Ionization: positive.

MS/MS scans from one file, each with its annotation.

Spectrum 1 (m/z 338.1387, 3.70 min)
149.0597 5
188.0707 21 C11H10NO2+
190.0866 509 C11H12NO2+
294.1121 32 C18H16NO3+
306.1132 7
308.0924 12
322.1075 48 C19H16NO4+
323.1154 47
338.1391 999 C20H20NO4+ precursor
Call: The ion is best explained as C20H20NO4+.

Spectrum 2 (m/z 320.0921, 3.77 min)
262.0871 6 C17H12NO2+
264.1021 5 C17H14NO2+
277.0732 9 C17H11NO3+•
290.0812 11 C18H12NO3+
292.0970 77 C18H14NO3+
318.0763 17
320.0920 999 C19H14NO4+ precursor
Call: [M]+, C19H14NO4, c1c2c(cc3c1OCO3)-c1cc3ccc4c(c3c[n+]1CC2)OCO4, Coptisine [level 2]. Compound class: Protoberberine alkaloids and derivatives.

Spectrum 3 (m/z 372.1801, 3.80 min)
149.0601 83 C9H9O2+
150.0674 44 C9H10O2+•
163.0753 30 C10H11O2+
164.0836 90 C10H12O2+•
165.0915 98 C10H13O2+
166.0993 19
181.0862 31 C10H13O3+
190.0867 87 C11H12NO2+
191.0947 20
192.1021 45 C11H14NO2+
208.0971 176 C11H14NO3+
324.1258 14
324.1590 59 C20H22NO3+
338.1398 16 C20H20NO4+
340.1540 16 C20H22NO4+
354.1707 270 C21H24NO4+
355.1802 21
372.1810 999 C21H26NO5+ precursor
Call: Putatively Corynoxidine (C21H25NO5, [M+H]+): COc1cc2c(cc1OC)C1Cc3ccc(OC)c(OC)c3C[N+]1([O-])CC2. (Alkaloids and derivatives > Protoberberine alkaloids and derivatives)

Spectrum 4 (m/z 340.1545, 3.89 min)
165.0910 42
192.1021 95
235.0748 11
262.0621 11
263.0709 37 C17H11O3+
265.0865 16 C17H13O3+
266.0956 10
277.0855 15
278.0939 865 C18H14O3+•
279.0656 188
279.1002 17
280.0731 22
294.0887 583 C18H14O4+•
309.1122 839 C19H17O4+
340.1546 999 C20H22NO4+ precursor
Call: Tentative: Nantenine (C20H21NO4, [M+H]+), COc1cc2c3c(c1OC)-c1cc4c(cc1CC3N(C)CC2)OCO4, or a close isomer. Class: Alkaloids and derivatives > Aporphines.

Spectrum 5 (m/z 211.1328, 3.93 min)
55.0552 116 C4H7+
67.0551 125 C5H7+
79.0550 113 C6H7+
81.0342 481 C5H5O+
81.0706 115 C6H9+
83.0500 173 C5H7O+
83.0863 305 C6H11+
91.0549 106 C7H7+
95.0498 161 C6H7O+
105.0341 615 C7H5O+
105.0704 98 C8H9+
119.0859 110 C9H11+
131.0859 98 C10H11+
149.0600 999 C9H9O2+
157.1021 81 C12H13+
175.1115 163 C12H15O+
193.1225 240 C12H17O2+
211.1329 108 C12H19O3+ precursor
Call: The ion is C12H19O3+.

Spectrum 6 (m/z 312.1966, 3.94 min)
91.0549 113 C7H7+
119.0495 77 C8H7O+
137.0600 435 C8H9O2+
161.8406 26
173.8100 26
176.1437 585 C12H18N+
312.1962 999 C20H26NO2+ precursor
Call: The ion is C20H26NO2+.

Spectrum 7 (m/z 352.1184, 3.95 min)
159.0682 24
189.0789 999 C11H11NO2+•
205.0649 20
233.0600 76 C16H9O2+
235.0756 25
247.0764 28
261.0551 228 C17H9O3+
263.0709 78 C17H11O3+
275.0705 68 C18H11O3+
291.0656 238 C18H11O4+
293.0813 115 C18H13O4+
303.0658 17
305.0813 68 C19H13O4+
319.0845 11
321.0763 300 C19H13O5+
334.1078 98 C20H16NO4+
352.1184 245 C20H18NO5+ precursor
Call: The ion is C20H18NO5+.

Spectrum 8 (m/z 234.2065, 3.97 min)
56.0504 50 C3H6N+
57.0708 25 C4H9+
58.0661 35 C3H8N+
60.0454 12
71.0863 24 C5H11+
74.0608 62 C3H8NO+
86.0606 10
88.0763 75 C4H10NO+
104.0711 6
118.0867 21 C5H12NO2+
122.0815 66 C4H12NO3+
186.1854 370 C11H24NO+
206.0687 8
216.1953 16 C12H26NO2+
234.2065 999 C12H28NO3+ precursor
Call: The ion is C12H28NO3+. Class: Organonitrogen compounds.

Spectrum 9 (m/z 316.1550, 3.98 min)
105.0702 104 C8H9+
121.0652 383 C8H9O+
132.0445 59 C8H6NO+
135.0805 459 C9H11O+
143.0492 66 C10H7O+
151.0756 47 C9H11O2+
163.0756 122 C10H11O2+
164.0708 63 C9H10NO2+
178.0864 91 C10H12NO2+
194.0810 80 C10H12NO3+
196.0874 42
211.1117 166 C15H15O+
239.1073 162 C16H15O2+
269.1169 71 C17H17O3+
271.1332 87 C17H19O3+
283.1209 41
298.1433 197 C18H20NO3+
316.1544 999 C18H22NO4+ precursor
Call: Best ion formula, uncertain: C18H22NO4+.

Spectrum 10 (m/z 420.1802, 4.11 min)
291.0890 8
292.0964 15 C18H14NO3+
320.0912 172 C19H14NO4+
321.0993 91 C19H15NO4+•
322.1071 16 C19H16NO4+
364.1546 11 C22H22NO4+
420.1801 999 C25H26NO5+ precursor
Call: The ion is C25H26NO5+.
Possible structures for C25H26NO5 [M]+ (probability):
  CCCCCC(=O)Oc1c(OC)ccc2cc3[n+](cc12)CCc1cc2c(cc1-3)OCO2 (11%)
  not listed (89%)

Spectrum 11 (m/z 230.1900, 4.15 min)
53.9863 9
70.0658 71 C4H8N+
73.9745 8
79.8916 7
96.0808 8 C6H10N+
119.0856 57 C9H11+
151.9205 7
200.1430 130 C14H18N+
201.1512 54 C14H19N+•
230.1900 999 C16H24N+ precursor
Call: The ion is C16H24N+.

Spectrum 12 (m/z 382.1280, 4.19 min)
58.0660 116 C3H8N+
176.0707 419 C10H10NO2+
322.1075 795 C19H16NO4+
382.1287 999 C21H20NO6+ precursor
Call: The ion is C21H20NO6+.

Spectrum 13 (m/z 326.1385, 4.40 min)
74.0504 5
76.9214 5
91.0547 20 C7H7+
95.0496 5
119.0495 33 C8H7O+
149.0597 27 C9H9O2+
151.0755 141 C9H11O2+
176.0709 60 C10H10NO2+
176.1435 19
178.0863 446 C10H12NO2+
204.7559 6
220.1963 5
295.1290 6
303.2500 5
326.1386 999 C19H20NO4+ precursor
Call: Likely formula C19H19NO4 ([M+H]+, ion C19H20NO4+). Class: Protoberberine alkaloids and derivatives.
Possible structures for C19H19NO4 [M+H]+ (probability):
  Cheilanthifoline, COc1cc2c(cc1O)C1Cc3ccc4c(c3CN1CC2)OCO4 (24%)
  HY-N5109, COc1cc2c(cc1O)CCN1Cc3c(ccc4c3OCO4)CC21 (21%)
  COc1cc2c(cc1O)C1Cc3c(cc4cc3OCO4)CN1CC2 (4%)
  COc1cc2c(cc1O)C1Cc3cc4c(cc3CN1CC2)OCO4 (4%)
  not listed (47%)

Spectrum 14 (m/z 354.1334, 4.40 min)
135.0439 9
149.0598 77 C9H9O2+
165.0545 16
175.0392 7
188.0705 135 C11H10NO2+
189.0785 136 C11H11NO2+•
190.0862 84 C11H12NO2+
206.0810 26 C11H12NO3+
247.0754 36 C17H11O2+
265.0847 6
275.0702 48 C18H11O3+
323.0910 7 C19H15O5+
336.1228 24 C20H18NO4+
354.1333 999 C20H20NO5+ precursor
Call: Protopine, C20H19NO5, [M+H]+, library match (level 2). SMILES CN1CCc2cc3c(cc2C(=O)Cc2ccc4c(c2C1)OCO4)OCO3. (Alkaloids and derivatives > Protopine alkaloids)

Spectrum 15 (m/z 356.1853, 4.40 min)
150.0676 29
165.0911 118 C10H13O2+
177.0783 14
190.0859 23 C11H12NO2+
192.1019 777 C11H14NO2+
251.1067 9
279.1015 45
294.1248 216
295.0962 39
310.1196 103
325.1430 135
340.1537 11
356.1855 999 C21H26NO4+ precursor
Call: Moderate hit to Tetrahydropalmatine, c1c(OC)c(OC)cc2c1C1Cc3ccc(OC)c(OC)c3CN1CC2; C21H25NO4 as [M+H]+. The formula is firmer than the structure. Class: Protoberberine alkaloids and derivatives.

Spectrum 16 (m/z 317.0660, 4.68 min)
56.9791 8
153.0183 34 C7H5O4+
192.2210 11
246.0515 14
257.0434 12
265.0849 12
273.0399 11 C14H9O6+
274.0474 35 C14H10O6+•
285.0392 37 C15H9O6+
302.0427 96 C15H10O7+•
317.0655 999 C16H13O7+ precursor
Call: The ion is C16H13O7+. Class: Flavonoids.

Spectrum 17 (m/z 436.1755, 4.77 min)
115.0545 23
129.0701 25
131.0491 34
143.0491 54 C10H7O+
145.0647 28
149.0598 29
157.1011 43 C12H13+
161.0597 49 C10H9O2+
173.0596 47 C11H9O2+
174.0549 65 C10H8NO2+
176.0706 170 C10H10NO2+
185.0962 46 C13H13O+
186.0546 23
215.1064 32
320.0916 106 C19H14NO4+
322.1071 179 C19H16NO4+
390.1697 999 C24H24NO4+
436.1750 369 C25H26NO6+ precursor
Call: Likely formula C25H25NO6 ([M+H]+, ion C25H26NO6+).

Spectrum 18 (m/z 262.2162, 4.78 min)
54.0787 22
85.1112 26
87.1217 30
112.1123 32 C7H14N+
125.1693 26
133.0882 23
135.0740 28
174.1280 65 C12H16N+
200.1436 25
214.1592 25
230.1902 235 C16H24N+
232.1825 30
232.2059 778 C16H26N+
262.2163 999 C17H28NO+ precursor
Call: The ion is C17H28NO+.

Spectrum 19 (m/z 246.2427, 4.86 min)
57.0706 12 C4H9+
65.0078 8
70.0657 28
88.0762 57
102.0916 30
106.0867 45
228.2329 43 C14H30NO+
246.2427 999 C14H32NO2+ precursor
Call: The ion is C14H32NO2+.

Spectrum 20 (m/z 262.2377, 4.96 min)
56.0504 56 C3H6N+
57.0707 37 C4H9+
58.0659 45 C3H8N+
60.0452 9
71.0862 13
74.0608 61 C3H8NO+
85.1022 23 C6H13+
86.0606 11
88.0762 108 C4H10NO+
104.0711 10
118.0867 32 C5H12NO2+
122.0814 72 C4H12NO3+
214.2165 411 C13H28NO+
232.2054 5
244.2275 15
262.2375 999 C14H32NO3+ precursor
Call: The ion is C14H32NO3+.

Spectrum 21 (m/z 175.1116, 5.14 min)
57.0344 283 C3H5O+
67.0548 62 C5H7+
91.0547 111 C7H7+
95.0493 81 C6H7O+
105.0700 214 C8H9+
119.0856 454 C9H11+
133.0646 217 C9H9O+
146.0724 224 C10H10O+•
147.0803 739 C10H11O+
147.1163 184 C11H15+
147.1280 58
157.1015 89 C12H13+
175.1116 999 C12H15O+ precursor
Call: The ion is C12H15O+.

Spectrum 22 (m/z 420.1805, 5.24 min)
292.0964 9 C18H14NO3+
320.0913 153 C19H14NO4+
321.0992 90 C19H15NO4+•
322.1072 39 C19H16NO4+
364.1540 39 C22H22NO4+
420.1803 999 C25H26NO5+ precursor
Call: The ion is C25H26NO5+.

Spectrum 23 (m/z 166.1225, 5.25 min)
54.9511 23
55.0550 41 C4H7+
69.0341 122 C4H5O+
70.0658 119 C4H8N+
79.0548 25
81.0705 310 C6H9+
86.0606 296 C4H8NO+
96.0812 126 C6H10N+
98.0605 999 C5H8NO+
112.0761 125 C6H10NO+
124.0758 576 C7H10NO+
166.1226 164 C10H16NO+ precursor
Call: The ion is C10H16NO+.

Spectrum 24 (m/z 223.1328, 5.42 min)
57.0708 352 C4H9+
68.9978 17 C3HO2+
69.0705 25 C5H9+
79.0547 16 C6H7+
81.0706 61 C6H9+
93.0704 15 C7H9+
97.0653 104 C6H9O+
121.1011 13
125.0599 25 C7H9O2+
135.0442 41 C8H7O2+
135.1168 20 C10H15+
149.0596 66 C9H9O2+
149.1326 20 C11H17+
159.1165 64 C12H15+
177.1274 207 C12H17O+
187.1113 17 C13H15O+
205.1226 96 C13H17O2+
223.1328 999 C13H19O3+ precursor
Call: Likely formula C13H18O3 ([M+H]+, ion C13H19O3+).

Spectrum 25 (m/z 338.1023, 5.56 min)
67.9931 8
149.0601 30 C9H9O2+
163.0391 22 C9H7O3+
176.0710 32 C10H10NO2+
190.0867 16 C11H12NO2+
230.9054 9
320.0919 30 C19H14NO4+
338.1023 999 C19H16NO5+ precursor
Call: Best ion formula, uncertain: C19H16NO5+.
Possible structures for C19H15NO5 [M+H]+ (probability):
  O=C1c2cc3c(cc2CC2c4cc5c(cc4CCN12)OCO5)OCO3 (11%)
  O=C1c2c(ccc3c2OCO3)CC2c3cc4c(cc3CCN12)OCO4 (6%)
  not listed (83%)

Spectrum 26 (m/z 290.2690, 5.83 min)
56.0503 43 C3H6N+
57.0708 30 C4H9+
58.0660 33 C3H8N+
60.0452 8
66.9587 6
71.0863 17 C5H11+
74.0607 63 C3H8NO+
86.0606 8
88.0762 101 C4H10NO+
118.0866 31 C5H12NO2+
122.0813 42 C4H12NO3+
242.2476 300 C15H32NO+
242.2727 10
272.2577 15
290.2688 999 C16H36NO3+ precursor
Call: The ion is C16H36NO3+. Class: Organonitrogen compounds.

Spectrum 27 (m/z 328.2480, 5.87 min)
55.0550 167 C4H7+
70.0659 86
79.0550 102 C6H7+
83.0861 123 C6H11+
96.0415 77
97.1018 590 C7H13+
107.0859 712 C8H11+
125.0961 456 C8H13O+
133.1017 99 C10H13+
135.0803 85 C9H11O+
171.1016 292 C9H15O3+
178.0865 223 C10H12NO2+
189.1123 779 C9H17O4+
257.1896 148 C18H25O+
265.0855 176
275.2005 999 C18H27O2+
293.2110 208 C18H29O3+
297.1138 75
Call: The ion is C18H34NO4+.

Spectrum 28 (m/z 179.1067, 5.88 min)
57.0344 819 C3H5O+
113.8919 30
133.0652 46 C9H9O+
151.0755 298 C9H11O2+
179.1066 999 C11H15O2+ precursor
Call: Likely formula C11H14O2 ([M+H]+, ion C11H15O2+).
Possible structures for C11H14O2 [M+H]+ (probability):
  1-(4-ethoxyphenyl)propan-1-one, CCOc1ccc(C(=O)CC)cc1 (19%)
  5-phenylvaleric acid, O=C(O)CCCCc1ccccc1 (5%)
  not listed (76%)

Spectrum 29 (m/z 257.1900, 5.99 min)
93.0701 151 C7H9+
95.0859 120 C7H11+
107.0858 165 C8H11+
119.0855 309 C9H11+
121.1015 787 C9H13+
133.1015 123 C10H13+
135.0806 264 C9H11O+
143.0853 175 C11H11+
145.1009 152 C11H13+
157.1014 277 C12H13+
159.1168 217 C12H15+
171.1169 134 C13H15+
173.1324 391 C13H17+
199.1479 431 C15H19+
213.1639 172 C16H21+
215.1788 124
239.1796 223 C18H23+
257.1901 999 C18H25O+ precursor
Call: The ion is C18H25O+. Class: Prenol lipids.
